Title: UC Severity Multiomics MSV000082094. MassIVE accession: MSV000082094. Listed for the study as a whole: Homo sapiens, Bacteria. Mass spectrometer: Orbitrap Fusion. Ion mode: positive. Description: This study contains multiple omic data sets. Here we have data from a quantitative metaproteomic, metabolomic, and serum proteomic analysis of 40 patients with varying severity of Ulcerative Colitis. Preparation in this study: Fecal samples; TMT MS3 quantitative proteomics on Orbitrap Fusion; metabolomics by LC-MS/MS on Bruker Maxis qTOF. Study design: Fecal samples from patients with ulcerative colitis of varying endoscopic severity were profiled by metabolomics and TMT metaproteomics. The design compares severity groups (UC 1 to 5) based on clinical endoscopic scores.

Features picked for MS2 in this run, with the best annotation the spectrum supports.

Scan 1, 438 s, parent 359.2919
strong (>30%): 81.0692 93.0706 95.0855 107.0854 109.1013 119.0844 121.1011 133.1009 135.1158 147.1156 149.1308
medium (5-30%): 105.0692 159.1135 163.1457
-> Fragments: 135.1158 C10H15+, 121.1011 C9H13+, 107.0854 C8H11+, 95.0855 C7H11+. The ion is C24H39O2+. Likely class: Steroids and steroid derivatives. Estimated probability 1.00.

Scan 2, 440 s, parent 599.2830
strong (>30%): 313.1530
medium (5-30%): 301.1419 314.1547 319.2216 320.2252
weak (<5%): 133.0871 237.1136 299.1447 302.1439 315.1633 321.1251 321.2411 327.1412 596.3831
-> Ion C34H39N4O6+, likely [M+H]+ of C34H38N4O6; structure open. Likely class: Tetrapyrroles and derivatives. Estimated probability 0.92.
Possible structures for C34H38N4O6 [M+H]+ (probability): C=CC1=C(C)C(=Cc2[nH]c(Cc3[nH]c(C=C4NC(=O)C(C)=C4C=C)c(C)c3CCC(=O)O)c(CCC(=O)OC)c2C)NC1=O (0.08); C=CC1=C(C)C(=O)NC1=Cc1[nH]c(C(C)c2[nH]c(C=C3NC(=O)C(C)=C3C=C)c(C)c2CCC(=O)O)c(CCC(=O)O)c1C (0.07); C=CC1=C(C)C(=O)NC1=Cc1[nH]c(Cc2[nH]c(C=C3NC(=O)C(C)=C3C=C)c(C)c2CCC(=O)OC)c(CCC(=O)O)c1C (0.05); C=CC1=C(C)C(=Cc2[nH]c(Cc3[nH]c(C=C4NC(=O)C(C)=C4C=C)c(C)c3CCC(=O)OC)c(CCC(=O)O)c2C)NC1=O (0.04); C=CC1=C(C)C(=Cc2[nH]c(C(C)c3[nH]c(C=C4NC(=O)C(C)=C4C=C)c(C)c3CCC(=O)O)c(CCC(=O)O)c2C)NC1=O (in silico) (0.03); other (0.73)

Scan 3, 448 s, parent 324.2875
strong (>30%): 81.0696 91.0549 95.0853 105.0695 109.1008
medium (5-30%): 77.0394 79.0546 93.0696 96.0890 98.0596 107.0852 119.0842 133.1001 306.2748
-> Fragments: 109.1008 C8H13+, 95.0853 C7H11+, 91.0549 C7H7+, 81.0696 C6H9+. The ion is C20H38NO2+. Estimated probability 1.00.

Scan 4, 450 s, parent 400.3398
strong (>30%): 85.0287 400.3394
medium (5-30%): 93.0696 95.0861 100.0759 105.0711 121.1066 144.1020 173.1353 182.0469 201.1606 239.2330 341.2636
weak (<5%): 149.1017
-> Fragments: 144.1020 C7H14NO2+, 93.0696 C7H9+, 85.0287 C4H5O2+. Lipid: CAR 16:0 (C23H45NO4, [M+H]+).

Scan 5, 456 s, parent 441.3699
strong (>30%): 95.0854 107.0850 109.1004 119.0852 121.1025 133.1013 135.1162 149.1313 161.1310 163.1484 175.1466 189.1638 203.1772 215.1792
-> Main product ions: 175.1466 C13H19+, 161.1310 C12H17+. Level 2: Soyaspongenol C | C30H48O2 | [M+H]+ | CC12CCC(O)C(C)(CO)C1CCC1(C)C2CC=C2C3CC(C)(C)C=CC3(C)CCC21C. Class: Lipids and lipid-like molecules > Prenol lipids.

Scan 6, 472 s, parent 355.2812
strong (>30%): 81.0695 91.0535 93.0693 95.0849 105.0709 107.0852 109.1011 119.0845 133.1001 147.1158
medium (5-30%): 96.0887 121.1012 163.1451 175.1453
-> Main product ions: 109.1011 C8H13+, 95.0849 C7H11+. Ion C21H39O4+, likely [M+H]+ of C21H38O4; structure open. Likely class: Fatty Acyls. Estimated probability 0.98.

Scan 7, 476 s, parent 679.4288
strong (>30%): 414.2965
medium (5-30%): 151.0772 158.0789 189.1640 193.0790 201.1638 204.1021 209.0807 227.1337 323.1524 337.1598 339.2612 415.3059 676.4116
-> No annotation.

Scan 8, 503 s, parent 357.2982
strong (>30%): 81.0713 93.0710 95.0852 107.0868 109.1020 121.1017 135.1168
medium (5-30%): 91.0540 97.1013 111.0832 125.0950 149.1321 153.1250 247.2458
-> Peaks explained: 135.1168 C10H15+, 95.0852 C7H11+. Ion C21H41O4+, likely [M+H]+ of C21H40O4; structure open. Likely class: Glycerolipids. Estimated probability 0.98.

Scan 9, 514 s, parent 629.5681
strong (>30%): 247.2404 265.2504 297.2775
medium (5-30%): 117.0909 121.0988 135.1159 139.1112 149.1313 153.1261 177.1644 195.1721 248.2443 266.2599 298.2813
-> Peaks explained: 297.2775 C19H37O2+, 265.2504 C18H33O+, 247.2404 C18H31+. The ion is C38H77O6+. Likely class: Fatty Acyls. Estimated probability 0.99.

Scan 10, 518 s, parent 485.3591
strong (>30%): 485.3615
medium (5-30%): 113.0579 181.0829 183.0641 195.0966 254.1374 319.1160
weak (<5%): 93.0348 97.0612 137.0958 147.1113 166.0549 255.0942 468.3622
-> Ion C29H50NaO4+, likely [M+Na]+ of C29H50O4; structure open. This ion alone may not settle the call. Estimated probability 0.91.

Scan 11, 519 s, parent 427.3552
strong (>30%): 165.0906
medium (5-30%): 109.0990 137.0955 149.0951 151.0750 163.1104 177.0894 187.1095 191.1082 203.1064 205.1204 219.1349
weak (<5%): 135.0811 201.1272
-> Assigned ions: 205.1204 C13H17O2+, 177.0894 C11H13O2+, 165.0906 C10H13O2+, 149.0951 C10H13O+. The ion is C29H47O2+. Likely class: Prenol lipids. Estimated probability 0.94.
Possible structures for C29H46O2 [M+H]+ (probability): CC(C)=CCCC(C)=CCCC(C)CCCC1(C)CCc2c(C)c(O)c(C)c(C)c2O1 (0.48); other (0.52)

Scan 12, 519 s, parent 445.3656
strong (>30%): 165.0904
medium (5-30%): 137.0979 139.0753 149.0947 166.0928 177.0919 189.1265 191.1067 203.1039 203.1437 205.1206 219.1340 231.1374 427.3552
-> Main product ions: 205.1206 C13H17O2+, 191.1067 C12H15O2+, 165.0904 C10H13O2+. The ion is C29H49O3+. Estimated probability 1.00.

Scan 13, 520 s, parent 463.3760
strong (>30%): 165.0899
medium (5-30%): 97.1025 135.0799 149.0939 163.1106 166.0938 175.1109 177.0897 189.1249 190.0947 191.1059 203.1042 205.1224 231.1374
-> Ion C29H51O4+, likely [M+H]+ of C29H50O4; structure open. Estimated probability 0.95.
Possible structures for C29H50O4 [M+H]+ (probability): Cc1c(C)c2c(c(C)c1O)CCC(C)(CCCC(C)CCCC(C)(O)CCCC(C)(C)O)O2 (0.22); Cc1c(C)c2c(c(C)c1O)CCC(C)(CCCC(C)CC(O)CC(C)CCCC(C)(C)O)O2 (0.05); CC1=C(C)C(=O)C(CCC(C)(O)CCCC(C)CCCC(C)CCCC(C)CO)=C(C)C1=O (0.04); other (0.69)

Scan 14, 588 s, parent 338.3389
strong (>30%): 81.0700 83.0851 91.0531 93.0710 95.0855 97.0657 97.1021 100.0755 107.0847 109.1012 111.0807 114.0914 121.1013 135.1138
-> Peaks explained: 107.0847 C8H11+, 100.0755 C5H10NO+, 95.0855 C7H11+. [M+H]+ of C22H43NO. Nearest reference: FA 22:1 amide; the fit is partial. Compound class: fatty acid amide.

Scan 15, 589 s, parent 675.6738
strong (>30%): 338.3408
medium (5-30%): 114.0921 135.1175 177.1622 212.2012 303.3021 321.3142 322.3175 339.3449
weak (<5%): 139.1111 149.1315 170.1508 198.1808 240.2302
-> Fragments: 338.3408 C22H44NO+, 321.3142 C22H41O+, 303.3021 C22H39+. The ion is C44H87N2O2+. Estimated probability 0.99.
